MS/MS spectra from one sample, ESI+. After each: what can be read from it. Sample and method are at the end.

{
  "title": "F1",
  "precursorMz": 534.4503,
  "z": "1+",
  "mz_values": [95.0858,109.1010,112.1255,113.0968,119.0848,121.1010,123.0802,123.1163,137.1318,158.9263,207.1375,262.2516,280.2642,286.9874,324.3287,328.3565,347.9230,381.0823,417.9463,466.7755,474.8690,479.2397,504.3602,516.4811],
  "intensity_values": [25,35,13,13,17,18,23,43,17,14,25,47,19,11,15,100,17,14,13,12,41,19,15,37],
  "ion": ["C7H11+","C8H13+","","C7H13O+","C9H11+","C9H13+","C8H11O+","C9H15+","C10H17+","","C13H19O2+","C18H32N+","C18H34NO+","","","C21H46NO+","","","","","","","",""]
}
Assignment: The ion is C33H60NO4+. Retention time: 2823 s.

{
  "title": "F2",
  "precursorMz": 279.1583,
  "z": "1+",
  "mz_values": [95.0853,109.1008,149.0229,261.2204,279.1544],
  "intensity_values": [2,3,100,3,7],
  "ion": ["C7H11+","C8H13+","C8H5O3+","",""]
}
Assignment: [M+H]+, C16H22O4, CCCCOC(=O)c1ccccc1C(=O)OCCCC, Dibutyl phthalate [level 2] Stereochemistry is not determined. Compound class: Benzene and substituted derivatives. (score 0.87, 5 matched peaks). Retention time: 2611 s.

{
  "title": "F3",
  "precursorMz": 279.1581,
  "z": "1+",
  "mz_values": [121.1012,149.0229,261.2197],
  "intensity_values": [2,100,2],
  "ion": ["C9H13+","C8H5O3+",""]
}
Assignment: C16H22O4, seen as [M+H]+. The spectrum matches Dibutyl phthalate, CCCCOC(=O)c1ccccc1C(=O)OCCCC (MSI level 2). Stereochemistry is not determined. Retention time: 2738 s.

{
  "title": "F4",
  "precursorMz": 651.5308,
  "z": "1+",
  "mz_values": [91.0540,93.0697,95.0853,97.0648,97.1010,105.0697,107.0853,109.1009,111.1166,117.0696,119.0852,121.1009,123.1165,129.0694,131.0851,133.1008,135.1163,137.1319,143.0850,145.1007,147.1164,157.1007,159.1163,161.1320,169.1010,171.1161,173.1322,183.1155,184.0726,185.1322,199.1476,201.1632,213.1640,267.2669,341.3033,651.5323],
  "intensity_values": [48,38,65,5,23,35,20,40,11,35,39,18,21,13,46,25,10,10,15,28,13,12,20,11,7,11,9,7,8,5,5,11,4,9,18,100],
  "ion": ["C7H7+","C7H9+","C7H11+","C6H9O+","C7H13+","C8H9+","C8H11+","C8H13+","C8H15+","C9H9+","C9H11+","C9H13+","C9H15+","C10H9+","C10H11+","C10H13+","C10H15+","C10H17+","C11H11+","C11H13+","C11H15+","C12H13+","C12H15+","C12H17+","C13H13+","C13H15+","C13H17+","C14H15+","C9H12O4+•","C14H17+","C15H19+","C15H21+","C16H21+","C18H35O+","C21H41O3+","C43H71O4+ precursor"]
}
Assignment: C43H71O4+; most likely C43H72O5 as [M+H-H2O]+. No structure assigned. Likely class: Glycerolipids. Retention time: 2963 s.

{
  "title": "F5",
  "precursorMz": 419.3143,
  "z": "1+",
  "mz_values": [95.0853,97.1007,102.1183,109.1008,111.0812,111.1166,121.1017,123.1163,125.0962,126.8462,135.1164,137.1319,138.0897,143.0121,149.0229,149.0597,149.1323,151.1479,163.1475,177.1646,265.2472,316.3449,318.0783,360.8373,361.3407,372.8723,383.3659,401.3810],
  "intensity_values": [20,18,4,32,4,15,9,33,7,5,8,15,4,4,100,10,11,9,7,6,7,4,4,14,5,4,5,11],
  "ion": ["C7H11+","C7H13+","","C8H13+","","C8H15+","C9H13+","C9H15+","C8H13O+","","C10H15+","C10H17+","","","C8H5O3+","C9H9O2+","C11H17+","C11H19+","C12H19+","","","","","","","","",""]
}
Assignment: C26H43O4+; most likely C26H42O4 as [M+H]+. No structure assigned. Likely class: Benzene and substituted derivatives. Retention time: 2649 s.
Candidates for C26H42O4 [M+H]+, with the chance of each: Diisononyl phthalate, CC(C)CCCCCCOC(=O)c1ccccc1C(=O)OCCCCCCC(C)C (0.24); 2-(16-methylheptadecoxycarbonyl)benzoic acid, CC(C)CCCCCCCCCCCCCCCOC(=O)c1ccccc1C(=O)O (0.07); 2-octadecoxycarbonylbenzoic acid, CCCCCCCCCCCCCCCCCCOC(=O)c1ccccc1C(=O)O (0.06); Octyl decyl phthalate, CCCCCCCCCCOC(=O)c1ccccc1C(=O)OCCCCCCCC (0.04); bis(2,3-dimethylheptan-2-yl) benzene-1,2-dicarboxylate, CCCCC(C)C(C)(C)OC(=O)c1ccccc1C(=O)OC(C)(C)C(C)CCCC (0.03); other (0.56)

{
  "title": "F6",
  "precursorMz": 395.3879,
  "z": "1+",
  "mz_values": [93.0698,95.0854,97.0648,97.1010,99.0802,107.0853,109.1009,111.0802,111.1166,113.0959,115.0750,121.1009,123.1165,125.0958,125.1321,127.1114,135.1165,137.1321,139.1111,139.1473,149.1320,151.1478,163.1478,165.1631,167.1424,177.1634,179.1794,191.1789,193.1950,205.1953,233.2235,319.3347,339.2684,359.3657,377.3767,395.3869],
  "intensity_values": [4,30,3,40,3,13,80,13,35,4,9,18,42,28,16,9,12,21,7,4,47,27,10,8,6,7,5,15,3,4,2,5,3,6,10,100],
  "ion": ["C7H9+","C7H11+","","C7H13+","","C8H11+","C8H13+","C7H11O+","C8H15+","C7H13O+","C6H11O2+","C9H13+","C9H15+","C8H13O+","C9H17+","C8H15O+","C10H15+","C10H17+","C9H15O+","C10H19+","C11H17+","C11H19+","C12H19+","C12H21+","C11H19O+","C13H21+","C13H23+","C14H23+","","C15H25+","","C23H43+","","C26H47+","C26H49O+","C26H51O2+ precursor"]
}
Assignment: C26H51O2+; most likely C26H50O2 as [M+H]+. No structure assigned. Retention time: 2615 s.

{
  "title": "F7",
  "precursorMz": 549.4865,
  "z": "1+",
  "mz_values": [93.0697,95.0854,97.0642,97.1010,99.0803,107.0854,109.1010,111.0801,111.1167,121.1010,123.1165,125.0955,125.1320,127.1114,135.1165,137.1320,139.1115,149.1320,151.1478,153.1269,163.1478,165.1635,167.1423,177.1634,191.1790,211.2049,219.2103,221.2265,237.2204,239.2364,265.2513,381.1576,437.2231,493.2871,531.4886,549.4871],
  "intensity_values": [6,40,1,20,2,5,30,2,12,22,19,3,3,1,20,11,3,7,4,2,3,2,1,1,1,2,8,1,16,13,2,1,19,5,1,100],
  "ion": ["C7H9+","C7H11+","","C7H13+","C6H11O+","C8H11+","C8H13+","C7H11O+","C8H15+","C9H13+","C9H15+","C8H13O+","C9H17+","","C10H15+","C10H17+","C9H15O+","C11H17+","C11H19+","C10H17O+","C12H19+","C12H21+","","","","C14H27O+","C16H27+","","C16H29O+","C16H31O+","C18H33O+","","","","","C35H65O4+ precursor"]
}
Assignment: C35H65O4+; most likely C35H66O5 as [M+H-H2O]+. No structure assigned. Likely class: Glycerolipids. Retention time: 2604 s.

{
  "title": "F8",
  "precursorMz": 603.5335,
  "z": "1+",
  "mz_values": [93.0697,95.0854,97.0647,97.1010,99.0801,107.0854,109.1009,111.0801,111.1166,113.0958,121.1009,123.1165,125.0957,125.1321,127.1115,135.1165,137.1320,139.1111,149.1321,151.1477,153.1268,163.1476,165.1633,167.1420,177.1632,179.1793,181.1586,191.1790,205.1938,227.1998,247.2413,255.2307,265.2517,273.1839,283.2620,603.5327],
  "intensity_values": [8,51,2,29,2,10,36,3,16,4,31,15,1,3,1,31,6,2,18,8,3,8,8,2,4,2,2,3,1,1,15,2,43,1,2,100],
  "ion": ["C7H9+","C7H11+","","C7H13+","C6H11O+","C8H11+","C8H13+","C7H11O+","C8H15+","C7H13O+","C9H13+","C9H15+","","C9H17+","","C10H15+","C10H17+","C9H15O+","C11H17+","C11H19+","C10H17O+","C12H19+","C12H21+","","C13H21+","","","C14H23+","","","C18H31+","C16H31O2+","C18H33O+","","C18H35O2+","C39H71O4+ precursor"]
}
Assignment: C39H71O4+; most likely C39H72O5 as [M+H-H2O]+. No structure assigned. Retention time: 2958 s.

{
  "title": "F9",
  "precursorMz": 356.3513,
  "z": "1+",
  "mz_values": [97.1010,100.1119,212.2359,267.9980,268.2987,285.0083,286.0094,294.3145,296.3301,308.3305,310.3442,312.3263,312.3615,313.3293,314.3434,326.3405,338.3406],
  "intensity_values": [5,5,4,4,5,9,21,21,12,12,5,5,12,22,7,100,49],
  "ion": ["C7H13+","C6H14N+","C14H30N+","","C18H38N+","","","C20H40N+","C20H42N+","C21H42N+","","C20H42NO+","C21H46N+","","","C21H44NO+","C22H44NO+"]
}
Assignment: C22H46NO2+; most likely C22H45NO2 as [M+H]+. No structure assigned. Retention time: 2660 s.

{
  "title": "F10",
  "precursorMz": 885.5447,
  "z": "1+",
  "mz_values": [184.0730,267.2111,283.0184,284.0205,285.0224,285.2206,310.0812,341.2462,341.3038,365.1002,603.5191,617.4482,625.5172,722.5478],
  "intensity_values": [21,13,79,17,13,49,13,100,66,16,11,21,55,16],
  "ion": ["C9H12O4+•","C20H27+","","","","C20H29O+","","C23H33O2+","C21H41O3+","","C35H71O7+","","","C46H74O6+•"]
}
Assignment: C47H82O13P+; most likely C47H81O13P as [M+H]+. No structure assigned. Retention time: 2860 s.

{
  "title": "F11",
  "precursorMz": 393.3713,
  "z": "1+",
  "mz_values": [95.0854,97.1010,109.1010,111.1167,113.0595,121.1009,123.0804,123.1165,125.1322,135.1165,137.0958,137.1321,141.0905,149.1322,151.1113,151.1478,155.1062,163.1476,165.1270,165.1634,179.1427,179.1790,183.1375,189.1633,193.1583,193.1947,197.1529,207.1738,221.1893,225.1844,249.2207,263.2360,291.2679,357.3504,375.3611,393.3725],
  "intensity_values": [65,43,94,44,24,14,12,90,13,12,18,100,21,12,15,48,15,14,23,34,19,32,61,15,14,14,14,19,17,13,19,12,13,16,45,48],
  "ion": ["C7H11+","C7H13+","C8H13+","C8H15+","C6H9O2+","C9H13+","C8H11O+","C9H15+","C9H17+","C10H15+","C9H13O+","C10H17+","C8H13O2+","C11H17+","C10H15O+","C11H19+","C9H15O2+","C12H19+","C11H17O+","C12H21+","C12H19O+","C13H23+","C11H19O2+","C14H21+","C13H21O+","C14H25+","C12H21O2+","C14H23O+","C15H25O+","C14H25O2+","C17H29O+","C18H31O+","C20H35O+","C26H45+","C26H47O+","C26H49O2+ precursor"]
}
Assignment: Best ion formula, uncertain: C26H49O2+. Retention time: 2668 s.

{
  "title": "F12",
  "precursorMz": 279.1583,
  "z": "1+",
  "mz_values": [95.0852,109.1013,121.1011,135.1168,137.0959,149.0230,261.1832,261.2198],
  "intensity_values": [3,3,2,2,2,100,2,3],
  "ion": ["C7H11+","C8H13+","C9H13+","C10H15+","C9H13O+","C8H5O3+","",""]
}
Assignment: [M+H]+ of C16H22O4. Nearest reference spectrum Dibutyl phthalate, C(CC)COC(=O)c1ccccc1C(=O)OCCCC; the fit is partial, so an isomer is as likely. Class: Benzenoids > Benzene and substituted derivatives. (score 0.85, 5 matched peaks). Retention time: 2675 s.

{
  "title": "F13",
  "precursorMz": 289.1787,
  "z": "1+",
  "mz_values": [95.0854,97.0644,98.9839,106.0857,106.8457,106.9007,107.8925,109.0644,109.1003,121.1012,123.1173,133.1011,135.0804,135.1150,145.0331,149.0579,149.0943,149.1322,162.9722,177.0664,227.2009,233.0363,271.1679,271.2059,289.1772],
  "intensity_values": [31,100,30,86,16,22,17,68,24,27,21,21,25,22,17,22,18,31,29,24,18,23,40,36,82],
  "ion": ["C7H11+","C6H9O+","","","","","","C7H9O+","C8H13+","C9H13+","C9H15+","C10H13+","C9H11O+","","","","","C11H17+","","","","","C18H23O2+","","C18H25O3+ precursor"]
}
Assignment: The ion is C18H25O3+. Retention time: 2734 s.
Candidates for C18H24O3 [M+H]+, with the chance of each: CC12CCC3C(CCC4=CC(=O)CCC43C)C1COC2=O (0.25); CC12CCC3C(CCC4=CC(=O)CC43C)C1CCC(=O)O2 (0.23); CC1(C)CCC2C(CCC3=CC(=O)C=CC32C)C1C(=O)O (0.05); other (0.47)

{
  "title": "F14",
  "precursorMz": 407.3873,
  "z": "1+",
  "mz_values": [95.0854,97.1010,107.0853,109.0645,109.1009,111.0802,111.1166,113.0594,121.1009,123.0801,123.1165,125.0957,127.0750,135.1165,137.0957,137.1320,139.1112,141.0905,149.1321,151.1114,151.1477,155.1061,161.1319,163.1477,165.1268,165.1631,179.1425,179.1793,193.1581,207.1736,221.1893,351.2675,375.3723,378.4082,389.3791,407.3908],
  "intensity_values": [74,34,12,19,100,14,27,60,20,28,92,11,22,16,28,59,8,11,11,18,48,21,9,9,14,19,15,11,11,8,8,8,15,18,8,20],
  "ion": ["C7H11+","C7H13+","C8H11+","C7H9O+","C8H13+","C7H11O+","C8H15+","C6H9O2+","C9H13+","C8H11O+","C9H15+","C8H13O+","C7H11O2+","C10H15+","C9H13O+","C10H17+","C9H15O+","C8H13O2+","C11H17+","C10H15O+","C11H19+","C9H15O2+","C12H17+","C12H19+","C11H17O+","C12H21+","C12H19O+","C13H23+","C13H21O+","C14H23O+","C15H25O+","","","","","C27H51O2+ precursor"]
}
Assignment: The ion is C27H51O2+. Retention time: 2894 s.

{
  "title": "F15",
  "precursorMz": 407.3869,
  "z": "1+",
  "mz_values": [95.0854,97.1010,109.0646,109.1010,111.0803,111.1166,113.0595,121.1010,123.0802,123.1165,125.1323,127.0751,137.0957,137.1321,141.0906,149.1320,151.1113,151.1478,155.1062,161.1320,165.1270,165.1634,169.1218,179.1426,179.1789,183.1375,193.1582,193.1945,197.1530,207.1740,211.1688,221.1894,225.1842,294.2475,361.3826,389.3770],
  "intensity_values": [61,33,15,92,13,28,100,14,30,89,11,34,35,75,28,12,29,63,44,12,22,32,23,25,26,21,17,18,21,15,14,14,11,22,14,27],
  "ion": ["C7H11+","C7H13+","C7H9O+","C8H13+","C7H11O+","C8H15+","C6H9O2+","C9H13+","C8H11O+","C9H15+","C9H17+","C7H11O2+","C9H13O+","C10H17+","C8H13O2+","C11H17+","C10H15O+","C11H19+","C9H15O2+","C12H17+","C11H17O+","C12H21+","C10H17O2+","C12H19O+","C13H23+","C11H19O2+","C13H21O+","C14H25+","C12H21O2+","C14H23O+","C13H23O2+","C15H25O+","C14H25O2+","","C26H49+","C27H49O+"]
}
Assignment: The ion is C27H51O2+. Retention time: 2829 s.

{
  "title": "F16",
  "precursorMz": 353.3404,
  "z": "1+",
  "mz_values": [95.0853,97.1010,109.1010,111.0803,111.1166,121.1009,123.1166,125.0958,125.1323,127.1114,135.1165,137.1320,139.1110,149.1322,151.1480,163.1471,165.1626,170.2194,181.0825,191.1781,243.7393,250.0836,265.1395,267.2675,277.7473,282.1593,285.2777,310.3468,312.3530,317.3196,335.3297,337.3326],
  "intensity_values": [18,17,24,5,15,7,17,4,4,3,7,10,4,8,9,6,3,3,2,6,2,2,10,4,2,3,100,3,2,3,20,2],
  "ion": ["C7H11+","C7H13+","C8H13+","C7H11O+","C8H15+","C9H13+","C9H15+","","C9H17+","","C10H15+","C10H17+","C9H15O+","C11H17+","C11H19+","C12H19+","","","","C14H23+","","","","","","","C18H37O2+","","","","C23H43O+",""]
}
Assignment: C23H45O2+; most likely C23H44O2 as [M+H]+. No structure assigned. Retention time: 2594 s.

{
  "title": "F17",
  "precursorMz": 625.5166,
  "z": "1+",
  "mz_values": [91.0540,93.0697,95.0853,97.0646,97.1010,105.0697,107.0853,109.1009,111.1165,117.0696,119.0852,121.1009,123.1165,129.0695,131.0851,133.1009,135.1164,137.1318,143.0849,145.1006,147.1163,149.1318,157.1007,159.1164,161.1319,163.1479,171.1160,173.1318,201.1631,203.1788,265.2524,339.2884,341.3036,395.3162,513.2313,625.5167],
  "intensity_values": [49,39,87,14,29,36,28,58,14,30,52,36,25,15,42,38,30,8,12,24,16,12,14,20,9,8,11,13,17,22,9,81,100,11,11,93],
  "ion": ["C7H7+","C7H9+","C7H11+","C6H9O+","C7H13+","C8H9+","C8H11+","C8H13+","C8H15+","C9H9+","C9H11+","C9H13+","C9H15+","C10H9+","C10H11+","C10H13+","C10H15+","C10H17+","C11H11+","C11H13+","C11H15+","C11H17+","C12H13+","C12H15+","C12H17+","C12H19+","C13H15+","C13H17+","C15H21+","C15H23+","C18H33O+","C21H39O3+","C21H41O3+","C24H43O4+","","C41H69O4+ precursor"]
}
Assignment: C41H69O4+; most likely C41H70O5 as [M+H-H2O]+. No structure assigned. Likely class: Glycerolipids. Retention time: 2836 s.

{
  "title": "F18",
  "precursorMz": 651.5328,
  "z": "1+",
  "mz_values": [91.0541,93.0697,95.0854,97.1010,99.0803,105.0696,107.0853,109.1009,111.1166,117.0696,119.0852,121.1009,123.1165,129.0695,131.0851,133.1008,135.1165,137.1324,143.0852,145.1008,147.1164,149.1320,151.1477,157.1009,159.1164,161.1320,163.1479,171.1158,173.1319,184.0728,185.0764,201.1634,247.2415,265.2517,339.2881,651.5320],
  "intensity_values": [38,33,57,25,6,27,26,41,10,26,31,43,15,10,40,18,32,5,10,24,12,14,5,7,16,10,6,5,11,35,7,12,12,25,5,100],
  "ion": ["C7H7+","C7H9+","C7H11+","C7H13+","","C8H9+","C8H11+","C8H13+","C8H15+","C9H9+","C9H11+","C9H13+","C9H15+","","C10H11+","C10H13+","C10H15+","C10H17+","C11H11+","C11H13+","C11H15+","C11H17+","C11H19+","","C12H15+","C12H17+","C12H19+","C13H15+","C13H17+","","","C15H21+","","","","C43H71O4+ precursor"]
}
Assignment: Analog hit: DG 36:6 | [M+H-H2O]+ | delta +56.0626 | +C4H8. Ion formula C43H71O4+. Treat the relationship as a lead only. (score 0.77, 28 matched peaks). Retention time: 2779 s.

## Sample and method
Sample origin: Homo sapiens
Mass spectrometer: LTQ Orbitrap Velos
Run details: material: primary lung fibroblasts; treatment: mock infection (control); time: 24 h; method: lipidomics LC-MS/MS, HSST3 column, positive mode
Study: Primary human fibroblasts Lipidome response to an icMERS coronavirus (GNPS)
